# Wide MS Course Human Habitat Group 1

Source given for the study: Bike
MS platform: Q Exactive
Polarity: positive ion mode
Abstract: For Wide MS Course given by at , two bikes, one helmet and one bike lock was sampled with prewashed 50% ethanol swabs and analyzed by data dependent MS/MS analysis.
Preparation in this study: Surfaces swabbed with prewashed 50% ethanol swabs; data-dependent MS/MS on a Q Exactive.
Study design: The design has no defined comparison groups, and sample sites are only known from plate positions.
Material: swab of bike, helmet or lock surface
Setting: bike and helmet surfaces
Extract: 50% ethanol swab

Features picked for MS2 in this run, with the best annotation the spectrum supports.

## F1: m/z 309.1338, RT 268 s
87.0446;122 [C4H7O2+]  95.0859;25  99.0444;27  107.0858;24  123.0820;21  149.0233;999 [C8H5O3+]  150.0266;109
-> Ion C16H21O6+, likely [M+H]+ of C16H20O6; structure open. Likely class: Benzene and substituted derivatives.

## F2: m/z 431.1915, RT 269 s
81.0705;128 [C6H9+]  93.0704;102 [C7H9+]  97.1015;129 [C7H13+]  99.0444;92 [C5H7O2+]  107.0858;116 [C8H11+]  109.1015;102 [C8H13+]  115.0756;205 [C6H11O2+]  125.0962;276  129.0183;999 [C5H5O4+]  185.0807;417 [C9H13O4+]  189.1120;138 [C9H17O4+]  199.0601;211 [C9H11O5+]  227.1272;206 [C12H19O4+]  245.1421;130
-> Best ion formula, uncertain: C20H31O10+. Another ion of the same compound would help confirm this.

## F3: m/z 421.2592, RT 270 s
81.0704;84 [C6H9+]  93.0704;65 [C7H9+]  95.0859;110 [C7H11+]  99.0456;74  107.0859;78 [C8H11+]  109.0664;60  109.1015;97 [C8H13+]  123.0806;68  125.0964;85  127.0754;57 [C7H11O2+]  127.1117;126 [C8H15O+]  133.1012;62 [C10H13+]  149.0235;90 [C8H5O3+]  421.2569;999 [C24H37O6+ (precursor)]
-> Ion formula C24H37O6+; adduct and structure open.

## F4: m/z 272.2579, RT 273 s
81.0705;44 [C6H9+]  95.0860;47 [C7H11+]  104.0709;194 [C4H10NO2+]  109.1013;33 [C8H13+]  127.1119;32 [C8H15O+]  129.0183;32  133.1028;34  145.1010;29  151.1117;40  199.0965;32  237.1846;61  254.2474;170 [C16H32NO+]  255.2506;35  272.2581;999 [C16H34NO2+ (precursor)]
-> Ion formula C16H34NO2+; adduct and structure open.

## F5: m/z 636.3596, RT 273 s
95.0860;250 [C7H11+]  97.1016;313 [C7H13+]  107.0859;186 [C8H11+]  125.0962;540  175.0970;172 [C8H15O4+]  189.1120;538 [C9H17O4+]  213.1119;244 [C11H17O4+]  227.1275;999 [C12H19O4+]  228.1308;165  245.1382;170 [C12H21O5+]  413.2169;243 [C21H33O8+]  415.2314;163 [C21H35O8+]  431.2267;275 [C21H35O9+]  555.3145;163 [C29H47O10+]
-> Ion C30H54NO13+, likely [M+NH4]+ of C30H50O13; structure open.
